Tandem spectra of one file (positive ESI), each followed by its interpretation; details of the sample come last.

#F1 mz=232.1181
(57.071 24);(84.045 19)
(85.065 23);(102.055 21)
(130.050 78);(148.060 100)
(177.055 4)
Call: Assigned ions: 148.060 C5H10NO4+, 130.050 C5H8NO3+, 57.071 C4H9+. Likely formula C10H17NO5 ([M+H]+, ion C10H18NO5+). Likely class: Carboxylic acids and derivatives. Confidence 1.00. It comes off at 581 s.
Possible structures for C10H17NO5 [M+H]+ (probability): CC(C)CC(=O)NC(CCC(=O)O)C(=O)O (32%); Glu-C5:0, CCCCC(=O)NC(CCC(=O)O)C(=O)O (in silico) (3%); other (65%)

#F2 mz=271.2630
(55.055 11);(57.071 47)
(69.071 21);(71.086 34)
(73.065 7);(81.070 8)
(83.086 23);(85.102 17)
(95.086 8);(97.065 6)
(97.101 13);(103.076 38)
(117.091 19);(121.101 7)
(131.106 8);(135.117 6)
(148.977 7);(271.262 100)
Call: Assigned ions: 117.091 C6H13O2+, 103.076 C5H11O2+, 83.086 C6H11+, 71.086 C5H11+, 69.071 C5H9+, 57.071 C4H9+. Likely formula C17H34O2 ([M+H]+, ion C17H35O2+). Confidence 0.99. It comes off at 581 s.
Possible structures for C17H34O2 [M+H]+ (probability): Methyl hexadecanoate, CCCCCCCCCCCCCCCC(=O)OC (38%); other (62%)

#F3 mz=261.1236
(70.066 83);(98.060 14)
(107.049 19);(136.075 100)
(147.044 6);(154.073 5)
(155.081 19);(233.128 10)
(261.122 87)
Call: Fragments: 233.128 C13H17N2O2+, 155.081 C7H11N2O2+, 136.075 C8H10NO+, 107.049 C7H7O+, 98.060 C5H8NO+, 70.066 C4H8N+. Putatively cyclo(tyrosyl-prolyl) (C14H16N2O3, [M+H]+): O=C1C(Cc2ccc(O)cc2)N=C(O)C2CCCN12. It comes off at 582 s.

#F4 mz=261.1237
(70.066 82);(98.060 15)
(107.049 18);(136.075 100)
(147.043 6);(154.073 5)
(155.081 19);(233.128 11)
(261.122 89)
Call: Peaks explained: 136.075 C8H10NO+, 70.066 C4H8N+. cyclo(tyrosyl-prolyl), C14H16N2O3, [M+H]+, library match (level 2). SMILES O=C1C(Cc2ccc(O)cc2)N=C(O)C2CCCN12. It comes off at 581 s.

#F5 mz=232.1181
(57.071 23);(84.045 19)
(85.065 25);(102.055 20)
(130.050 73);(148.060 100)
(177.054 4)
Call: Fragment formulas: 148.060 C5H10NO4+, 130.050 C5H8NO3+, 85.065 C5H9O+, 57.071 C4H9+. Likely formula C10H17NO5 ([M+H]+, ion C10H18NO5+). Likely class: Carboxylic acids and derivatives. Confidence 1.00. It comes off at 580 s.
Possible structures for C10H17NO5 [M+H]+ (probability): CC(C)CC(=O)NC(CCC(=O)O)C(=O)O (32%); Glu-C5:0, CCCCC(=O)NC(CCC(=O)O)C(=O)O (in silico) (3%); other (65%)

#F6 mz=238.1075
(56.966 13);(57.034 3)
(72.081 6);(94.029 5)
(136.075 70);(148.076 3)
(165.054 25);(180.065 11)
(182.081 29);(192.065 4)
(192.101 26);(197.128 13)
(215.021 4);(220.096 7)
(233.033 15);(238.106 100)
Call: Main product ions: 182.081 C9H12NO3+, 136.075 C8H10NO+. [M+H]+ of C12H15NO4; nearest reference CCC(=O)NC(Cc1ccc(O)cc1)C(=O)O, or a close isomer. It comes off at 580 s.

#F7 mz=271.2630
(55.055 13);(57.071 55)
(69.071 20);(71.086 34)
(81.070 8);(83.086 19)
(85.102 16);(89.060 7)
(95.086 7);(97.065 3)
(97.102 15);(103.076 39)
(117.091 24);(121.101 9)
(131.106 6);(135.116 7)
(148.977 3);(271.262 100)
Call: Fragments: 103.076 C5H11O2+, 71.086 C5H11+, 57.071 C4H9+. Likely formula C17H34O2 ([M+H]+, ion C17H35O2+). Likely class: Fatty Acyls. Confidence 0.99. It comes off at 579 s.
Possible structures for C17H34O2 [M+H]+ (probability): Methyl hexadecanoate, CCCCCCCCCCCCCCCC(=O)OC (38%); other (62%)

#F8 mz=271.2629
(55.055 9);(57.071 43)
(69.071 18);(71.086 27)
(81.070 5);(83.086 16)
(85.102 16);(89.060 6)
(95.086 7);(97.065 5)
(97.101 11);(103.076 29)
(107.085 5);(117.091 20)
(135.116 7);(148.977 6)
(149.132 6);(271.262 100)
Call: Assigned ions: 117.091 C6H13O2+, 103.076 C5H11O2+, 85.102 C6H13+, 71.086 C5H11+, 69.071 C5H9+, 57.071 C4H9+. Likely formula C17H34O2 ([M+H]+, ion C17H35O2+). Confidence 0.99. It comes off at 582 s.
Possible structures for C17H34O2 [M+H]+ (probability): Methyl hexadecanoate, CCCCCCCCCCCCCCCC(=O)OC (38%); other (62%)

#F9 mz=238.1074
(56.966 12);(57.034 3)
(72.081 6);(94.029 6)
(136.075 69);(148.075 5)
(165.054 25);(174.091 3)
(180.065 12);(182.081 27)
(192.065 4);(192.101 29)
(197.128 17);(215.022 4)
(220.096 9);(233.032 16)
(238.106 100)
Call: Assigned ions: 192.101 C11H14NO2+, 182.081 C9H12NO3+, 165.054 C9H9O3+, 136.075 C8H10NO+. Level 3: C12H15NO4 | [M+H]+ | CCC(=O)NC(Cc1ccc(O)cc1)C(=O)O or isomer. It comes off at 582 s.

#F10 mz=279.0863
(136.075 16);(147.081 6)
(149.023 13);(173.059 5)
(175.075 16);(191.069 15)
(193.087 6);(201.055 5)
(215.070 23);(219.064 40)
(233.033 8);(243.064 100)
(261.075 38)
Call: Main product ions: 261.075 C14H13O5+, 243.064 C14H11O4+, 219.064 C12H11O4+. Likely formula C14H14O6 ([M+H]+, ion C14H15O6+). Confidence 0.90. It comes off at 580 s.

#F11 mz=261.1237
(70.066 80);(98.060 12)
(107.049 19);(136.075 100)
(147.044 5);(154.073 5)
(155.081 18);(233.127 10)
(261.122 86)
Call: Fragments: 136.075 C8H10NO+, 107.049 C7H7O+, 70.066 C4H8N+. Level 2: cyclo(tyrosyl-prolyl) | C14H16N2O3 | [M+H]+ | O=C1C(Cc2ccc(O)cc2)N=C(O)C2CCCN12. It comes off at 579 s.

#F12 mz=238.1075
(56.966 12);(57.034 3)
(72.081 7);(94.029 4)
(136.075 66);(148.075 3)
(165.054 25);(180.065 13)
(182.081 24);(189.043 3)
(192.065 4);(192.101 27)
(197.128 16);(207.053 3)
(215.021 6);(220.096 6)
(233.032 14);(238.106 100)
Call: Losses: CH2O2 (formic acid (or H2O + CO)) to 192.101. Diagnostic: 136.075 tyrosine immonium. [M+H]+ of C12H15NO4; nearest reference CCC(=O)NC(Cc1ccc(O)cc1)C(=O)O, or a close isomer. It comes off at 581 s.

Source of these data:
Species: Streptomyces coelicolor
Mass spectrometer: Diones UltiMate 3000
Study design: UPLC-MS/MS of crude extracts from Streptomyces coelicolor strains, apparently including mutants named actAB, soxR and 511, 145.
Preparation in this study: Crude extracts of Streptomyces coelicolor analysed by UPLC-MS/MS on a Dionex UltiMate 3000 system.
Study: Streptomyces data August 2019
Tags: Streptomyces
MassIVE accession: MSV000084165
